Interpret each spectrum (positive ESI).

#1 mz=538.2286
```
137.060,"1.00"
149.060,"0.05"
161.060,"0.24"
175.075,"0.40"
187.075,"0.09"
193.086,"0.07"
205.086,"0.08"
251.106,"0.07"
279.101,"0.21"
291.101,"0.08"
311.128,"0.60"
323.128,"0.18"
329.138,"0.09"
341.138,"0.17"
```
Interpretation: Level 2: Dehydrodiconiferyl alcohol 4-O-beta-D-glucopyranoside | C26H32O11 | [M+NH4]+ | COc1cc(C2Oc3c(OC)cc(C=CCO)cc3C2CO)ccc1OC1OC(CO)C(O)C(O)C1O Stereochemistry is not determined. Class: Phenylpropanoids and polyketides / 2-arylbenzofuran flavonoids. Observed at 254 s.
Annotated peaks: 137.060 C8H9O2+ | 149.060 C9H9O2+ | 161.060 C10H9O2+ | 175.075 C11H11O2+ | 187.075 C12H11O2+ | 193.086 C11H13O3+ | 205.086 C12H13O3+ | 279.101 C18H15O3+ | 291.101 C19H15O3+ | 311.128 C19H19O4+ | 329.138 C19H21O5+ | 341.138 C20H21O5+ loss of C6H15NO6

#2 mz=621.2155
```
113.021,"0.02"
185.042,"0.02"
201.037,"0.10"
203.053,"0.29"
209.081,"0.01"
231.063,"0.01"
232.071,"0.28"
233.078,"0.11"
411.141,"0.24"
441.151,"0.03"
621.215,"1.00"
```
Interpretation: Likely formula C28H38O14 ([M+Na]+, ion C28H38NaO14+). (p = 1.00). Observed at 251 s.
Ranked candidates for C28H38O14 [M+Na]+: COc1cc(C(OC2OC(CO)C(O)C(O)C2O)C(CO)Oc2c(OC)cc(C=CCO)cc2OC)cc(OC)c1O: 49% | COc1cc(C(O)C(COC2OC(CO)C(O)C(O)C2O)Oc2c(OC)cc(CC=CO)cc2OC)cc(OC)c1O: 10% | COc1cc(C(O)C(COC2C(O)OC(CO)C(O)C2O)Oc2c(OC)cc(C=CCO)cc2OC)cc(OC)c1O: 4% | something else: 37%
Annotated peaks: 113.021 C3H6NaO3+ | 185.042 C6H10NaO5+ | 201.037 C6H10NaO6+ | 203.053 C6H12NaO6+ | 232.071 C11H13NaO4+• | 233.078 C11H14NaO4+ | 621.215 C28H38NaO14+ precursor

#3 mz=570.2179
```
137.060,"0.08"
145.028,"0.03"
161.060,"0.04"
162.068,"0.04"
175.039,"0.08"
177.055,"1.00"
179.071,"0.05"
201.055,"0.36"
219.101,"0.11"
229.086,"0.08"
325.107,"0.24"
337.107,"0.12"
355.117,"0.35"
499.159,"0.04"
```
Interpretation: Likely formula C26H32O13 ([M+NH4]+, ion C26H36NO13+). (p = 0.97). Observed at 251 s.
Annotated peaks: 137.060 C8H9O2+ | 175.039 C10H7O3+ | 177.055 C10H9O3+ | 179.071 C10H11O3+ | 201.055 C12H9O3+ | 229.086 C14H13O3+

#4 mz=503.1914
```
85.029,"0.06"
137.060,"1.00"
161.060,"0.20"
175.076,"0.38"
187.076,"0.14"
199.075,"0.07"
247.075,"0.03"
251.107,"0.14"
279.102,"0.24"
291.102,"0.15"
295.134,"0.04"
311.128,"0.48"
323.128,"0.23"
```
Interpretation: Ion formula C26H31O10+; adduct and structure open. (p = 1.00). Observed at 252 s.
Annotated peaks: 85.029 C4H5O2+ | 137.060 C8H9O2+ | 161.060 C10H9O2+ | 175.076 C11H11O2+ | 187.076 C12H11O2+ | 199.075 C13H11O2+ | 251.107 C17H15O2+ | 279.102 C18H15O3+ | 291.102 C19H15O3+ | 311.128 C19H19O4+ loss of C7H12O6 | 323.128 C20H19O4+ loss of C6H12O6

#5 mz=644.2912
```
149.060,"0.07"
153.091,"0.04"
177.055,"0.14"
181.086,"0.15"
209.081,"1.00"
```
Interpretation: Likely formula C30H42O14 ([M+NH4]+, ion C30H46NO14+). (p = 0.97). Observed at 252 s.
Annotated peaks: 149.060 C9H9O2+ | 153.091 C9H13O2+ | 177.055 C10H9O3+ | 181.086 C10H13O3+ | 209.081 C11H13O4+

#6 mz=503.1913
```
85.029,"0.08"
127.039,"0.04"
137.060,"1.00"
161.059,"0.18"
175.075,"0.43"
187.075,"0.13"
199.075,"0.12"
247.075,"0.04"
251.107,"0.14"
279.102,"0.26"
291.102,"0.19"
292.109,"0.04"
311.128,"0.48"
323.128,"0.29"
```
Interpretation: Ion formula C26H31O10+; adduct and structure open. (p = 1.00). Observed at 256 s.
Annotated peaks: 85.029 C4H5O2+ | 137.060 C8H9O2+ | 161.059 C10H9O2+ | 175.075 C11H11O2+ | 187.075 C12H11O2+ | 199.075 C13H11O2+ | 251.107 C17H15O2+ | 279.102 C18H15O3+ | 291.102 C19H15O3+ | 311.128 C19H19O4+ loss of C7H12O6 | 323.128 C20H19O4+ loss of C6H12O6

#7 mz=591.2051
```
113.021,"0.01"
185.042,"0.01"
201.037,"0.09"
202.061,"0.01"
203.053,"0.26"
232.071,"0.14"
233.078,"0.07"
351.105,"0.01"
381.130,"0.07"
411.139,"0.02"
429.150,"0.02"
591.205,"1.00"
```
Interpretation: Likely formula C27H36O13 ([M+Na]+, ion C27H36NaO13+). (p = 0.96). Observed at 257 s.
Ranked candidates for C27H36O13 [M+Na]+: Guaiacylglycerol beta-sinapyl ether 7-O-glucoside, COc1cc(C(OC2OC(CO)C(O)C(O)C2O)C(CO)Oc2c(OC)cc(C=CCO)cc2OC)ccc1O: 46% | COc1cc(C=CCO)ccc1OC(CO)C(OC1OC(CO)C(O)C(O)C1O)c1cc(OC)c(O)c(OC)c1: 13% | Citrusin B, COc1cc(C(O)C(CO)Oc2c(OC)cc(C=CCO)cc2OC)ccc1OC1OC(CO)C(O)C(O)C1O: 6% | something else: 35%
Annotated peaks: 113.021 C3H6NaO3+ | 185.042 C6H10NaO5+ | 201.037 C6H10NaO6+ | 203.053 C6H12NaO6+ | 232.071 C11H13NaO4+• | 591.205 C27H36NaO13+ precursor

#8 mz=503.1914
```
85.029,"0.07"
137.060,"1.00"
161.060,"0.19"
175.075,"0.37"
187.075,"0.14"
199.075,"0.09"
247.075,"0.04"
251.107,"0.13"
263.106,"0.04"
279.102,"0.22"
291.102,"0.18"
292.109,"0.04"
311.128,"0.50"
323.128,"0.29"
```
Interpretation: Ion formula C26H31O10+; adduct and structure open. (p = 1.00). Observed at 250 s.
Annotated peaks: 85.029 C4H5O2+ | 137.060 C8H9O2+ | 161.060 C10H9O2+ | 175.075 C11H11O2+ | 187.075 C12H11O2+ | 247.075 C17H11O2+ | 251.107 C17H15O2+ | 279.102 C18H15O3+ | 291.102 C19H15O3+ | 311.128 C19H19O4+ loss of C7H12O6 | 323.128 C20H19O4+ loss of C6H12O6

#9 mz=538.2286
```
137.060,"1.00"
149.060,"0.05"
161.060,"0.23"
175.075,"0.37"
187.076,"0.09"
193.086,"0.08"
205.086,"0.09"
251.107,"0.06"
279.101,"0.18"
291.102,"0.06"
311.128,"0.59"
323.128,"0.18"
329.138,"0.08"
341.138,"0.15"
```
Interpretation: Neutral formula C26H32O11 ([M+NH4]+); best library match Dehydrodiconiferyl alcohol 4-O-beta-D-glucopyranoside, SMILES COc1cc(C2Oc3c(OC)cc(C=CCO)cc3C2CO)ccc1OC1OC(CO)C(O)C(O)C1O. Regioisomers cannot be ruled out by MS2. Compound class: Phenylpropanoids and polyketides > 2-arylbenzofuran flavonoids. Observed at 252 s.
Annotated peaks: 137.060 C8H9O2+ | 149.060 C9H9O2+ | 161.060 C10H9O2+ | 175.075 C11H11O2+ | 187.076 C12H11O2+ | 193.086 C11H13O3+ | 205.086 C12H13O3+ | 251.107 C17H15O2+ | 279.101 C18H15O3+ | 291.102 C19H15O3+ | 311.128 C19H19O4+ | 341.138 C20H21O5+ loss of C6H15NO6

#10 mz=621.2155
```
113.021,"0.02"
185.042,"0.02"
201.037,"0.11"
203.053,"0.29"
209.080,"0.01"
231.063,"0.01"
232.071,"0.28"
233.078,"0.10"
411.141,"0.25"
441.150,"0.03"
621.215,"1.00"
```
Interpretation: Likely formula C28H38O14 ([M+Na]+, ion C28H38NaO14+). (p = 1.00). Observed at 252 s.
Ranked candidates for C28H38O14 [M+Na]+: COc1cc(C(OC2OC(CO)C(O)C(O)C2O)C(CO)Oc2c(OC)cc(C=CCO)cc2OC)cc(OC)c1O: 49% | COc1cc(C(O)C(COC2OC(CO)C(O)C(O)C2O)Oc2c(OC)cc(CC=CO)cc2OC)cc(OC)c1O: 10% | COc1cc(C(O)C(COC2C(O)OC(CO)C(O)C2O)Oc2c(OC)cc(C=CCO)cc2OC)cc(OC)c1O: 4% | something else: 37%
Annotated peaks: 113.021 C3H6NaO3+ | 185.042 C6H10NaO5+ | 201.037 C6H10NaO6+ | 203.053 C6H12NaO6+ | 231.063 C11H12NaO4+ | 232.071 C11H13NaO4+• | 233.078 C11H14NaO4+ | 621.215 C28H38NaO14+ precursor

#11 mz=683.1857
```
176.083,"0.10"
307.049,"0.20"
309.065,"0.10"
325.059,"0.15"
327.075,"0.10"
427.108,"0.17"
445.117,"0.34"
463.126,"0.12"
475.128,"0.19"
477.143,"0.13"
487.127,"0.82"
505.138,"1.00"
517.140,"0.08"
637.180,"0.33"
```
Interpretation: Unassigned. Observed at 253 s.

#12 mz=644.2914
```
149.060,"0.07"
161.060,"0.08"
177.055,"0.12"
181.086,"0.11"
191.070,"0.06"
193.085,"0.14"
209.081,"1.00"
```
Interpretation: Likely formula C30H42O14 ([M+NH4]+, ion C30H46NO14+). (p = 0.96). Observed at 255 s.
Annotated peaks: 149.060 C9H9O2+ | 161.060 C10H9O2+ | 177.055 C10H9O3+ | 181.086 C10H13O3+ | 191.070 C11H11O3+ | 209.081 C11H13O4+

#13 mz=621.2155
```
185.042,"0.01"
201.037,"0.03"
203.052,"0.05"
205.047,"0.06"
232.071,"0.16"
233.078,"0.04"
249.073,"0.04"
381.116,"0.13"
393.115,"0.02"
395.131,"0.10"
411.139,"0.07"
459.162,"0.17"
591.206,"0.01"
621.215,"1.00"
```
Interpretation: Likely formula C28H38O14 ([M+Na]+, ion C28H38NaO14+). Likely class: Lignan glycosides. (p = 0.97). Observed at 255 s.
Ranked candidates for C28H38O14 [M+Na]+: COc1cc(C=CCO)cc(OC)c1OC(CO)C(O)c1cc(OC)c(OC2OC(CO)C(O)C(O)C2O)c(OC)c1: 44% | COc1cc(C(O)C(COC2OC(CO)C(O)C(O)C2O)Oc2c(OC)cc(CC=CO)cc2OC)cc(OC)c1O: 4% | COc1cc(OC(CO)C(O)c2cc(OC)c(OC3OC(CO)C(O)C(O)C3O)c(OC)c2)c(OC)cc1C=CCO: 4% | something else: 48%
Annotated peaks: 185.042 C6H10NaO5+ | 201.037 C6H10NaO6+ | 203.052 C6H12NaO6+ | 205.047 C9H10NaO4+ | 232.071 C11H13NaO4+• | 381.116 C16H22NaO9+ | 395.131 C17H24NaO9+ | 459.162 C22H28NaO9+ loss of C6H10O5 | 591.206 C27H36NaO13+ loss of CH2O | 621.215 C28H38NaO14+ precursor

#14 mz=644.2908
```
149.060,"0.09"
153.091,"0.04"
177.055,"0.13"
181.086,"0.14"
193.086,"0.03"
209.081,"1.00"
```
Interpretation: Likely formula C30H42O14 ([M+NH4]+, ion C30H46NO14+). (p = 0.97). Observed at 253 s.
Annotated peaks: 149.060 C9H9O2+ | 177.055 C10H9O3+ | 181.086 C10H13O3+ | 209.081 C11H13O4+

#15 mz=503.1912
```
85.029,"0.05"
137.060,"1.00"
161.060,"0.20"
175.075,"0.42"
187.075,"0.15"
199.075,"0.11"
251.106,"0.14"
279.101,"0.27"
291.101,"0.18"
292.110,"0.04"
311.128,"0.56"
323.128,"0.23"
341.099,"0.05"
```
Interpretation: Ion formula C26H31O10+; adduct and structure open. (p = 1.00). Observed at 253 s.
Annotated peaks: 85.029 C4H5O2+ | 137.060 C8H9O2+ | 161.060 C10H9O2+ | 175.075 C11H11O2+ | 187.075 C12H11O2+ | 199.075 C13H11O2+ | 251.106 C17H15O2+ | 279.101 C18H15O3+ | 311.128 C19H19O4+ loss of C7H12O6 | 323.128 C20H19O4+ loss of C6H12O6

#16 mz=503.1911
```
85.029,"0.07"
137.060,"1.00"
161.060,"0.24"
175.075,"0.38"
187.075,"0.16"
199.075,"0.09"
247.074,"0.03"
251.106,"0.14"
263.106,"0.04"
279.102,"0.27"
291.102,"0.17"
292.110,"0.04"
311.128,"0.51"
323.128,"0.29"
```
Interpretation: Ion formula C26H31O10+; adduct and structure open. (p = 1.00). Observed at 255 s.
Annotated peaks: 85.029 C4H5O2+ | 137.060 C8H9O2+ | 161.060 C10H9O2+ | 175.075 C11H11O2+ | 187.075 C12H11O2+ | 199.075 C13H11O2+ | 251.106 C17H15O2+ | 279.102 C18H15O3+ | 291.102 C19H15O3+ | 311.128 C19H19O4+ loss of C7H12O6 | 323.128 C20H19O4+ loss of C6H12O6

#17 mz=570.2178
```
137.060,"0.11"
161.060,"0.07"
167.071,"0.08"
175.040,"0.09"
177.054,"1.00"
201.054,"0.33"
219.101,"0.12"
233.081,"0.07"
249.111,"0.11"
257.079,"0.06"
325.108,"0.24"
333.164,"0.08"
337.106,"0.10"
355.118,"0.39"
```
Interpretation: Likely formula C26H32O13 ([M+NH4]+, ion C26H36NO13+). (p = 0.97). Observed at 255 s.
Annotated peaks: 137.060 C8H9O2+ | 161.060 C10H9O2+ | 167.071 C9H11O3+ | 175.040 C10H7O3+ | 177.054 C10H9O3+ | 219.101 C13H15O3+ | 233.081 C13H13O4+

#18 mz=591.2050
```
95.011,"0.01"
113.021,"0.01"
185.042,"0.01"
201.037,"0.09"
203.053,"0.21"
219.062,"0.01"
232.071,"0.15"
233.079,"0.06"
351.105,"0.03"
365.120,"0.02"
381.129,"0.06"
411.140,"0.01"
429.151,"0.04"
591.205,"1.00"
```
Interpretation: Level 3: related to the [M+Na]+ ion of a known compound, COc1ccc(C(OC2OC(CO)C(O)C(O)C2O)C(CO)Oc2ccc(C=CCO)cc2OC)cc1O, with +CH2O (+30.0106 Da). So [M+Na]+ of C27H36O13. The formula is firmer than the structure. Observed at 253 s.
Annotated peaks: 113.021 C3H6NaO3+ | 185.042 C6H10NaO5+ | 201.037 C6H10NaO6+ | 203.053 C6H12NaO6+ | 232.071 C11H13NaO4+• | 591.205 C27H36NaO13+ precursor

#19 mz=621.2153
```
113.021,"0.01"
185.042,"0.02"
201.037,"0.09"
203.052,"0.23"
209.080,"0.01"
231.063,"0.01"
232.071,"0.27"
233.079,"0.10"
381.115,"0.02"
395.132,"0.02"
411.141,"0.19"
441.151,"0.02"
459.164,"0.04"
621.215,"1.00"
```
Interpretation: Likely formula C28H38O14 ([M+Na]+, ion C28H38NaO14+). (p = 1.00). Observed at 250 s.
Ranked candidates for C28H38O14 [M+Na]+: COc1cc(C(OC2OC(CO)C(O)C(O)C2O)C(CO)Oc2c(OC)cc(C=CCO)cc2OC)cc(OC)c1O: 49% | COc1cc(C(O)C(COC2OC(CO)C(O)C(O)C2O)Oc2c(OC)cc(CC=CO)cc2OC)cc(OC)c1O: 10% | COc1cc(C(O)C(COC2C(O)OC(CO)C(O)C2O)Oc2c(OC)cc(C=CCO)cc2OC)cc(OC)c1O: 4% | something else: 37%
Annotated peaks: 113.021 C3H6NaO3+ | 185.042 C6H10NaO5+ | 201.037 C6H10NaO6+ | 203.052 C6H12NaO6+ | 232.071 C11H13NaO4+• | 233.079 C11H14NaO4+ | 395.132 C17H24NaO9+ | 459.164 C22H28NaO9+ loss of C6H10O5 | 621.215 C28H38NaO14+ precursor

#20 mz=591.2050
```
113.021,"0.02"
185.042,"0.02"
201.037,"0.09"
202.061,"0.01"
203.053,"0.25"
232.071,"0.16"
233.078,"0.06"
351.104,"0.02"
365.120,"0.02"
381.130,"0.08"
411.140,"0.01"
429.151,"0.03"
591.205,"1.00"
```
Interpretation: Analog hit: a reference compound | COc1ccc(C(OC2OC(CO)C(O)C(O)C2O)C(CO)Oc2ccc(C=CCO)cc2OC)cc1O | [M+Na]+ | delta +30.0106 | +CH2O. So [M+Na]+ of C27H36O13. Treat the relationship as a lead only. Observed at 254 s.
Annotated peaks: 113.021 C3H6NaO3+ | 185.042 C6H10NaO5+ | 201.037 C6H10NaO6+ | 203.053 C6H12NaO6+ | 232.071 C11H13NaO4+• | 591.205 C27H36NaO13+ precursor

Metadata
Organism: Schoenoplectus pungens
Instrument: Orbitrap Fusion
Study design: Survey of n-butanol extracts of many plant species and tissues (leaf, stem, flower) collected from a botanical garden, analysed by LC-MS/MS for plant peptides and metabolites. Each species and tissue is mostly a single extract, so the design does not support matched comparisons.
Material: stem
Setting: botanical garden, adult live plants
Study: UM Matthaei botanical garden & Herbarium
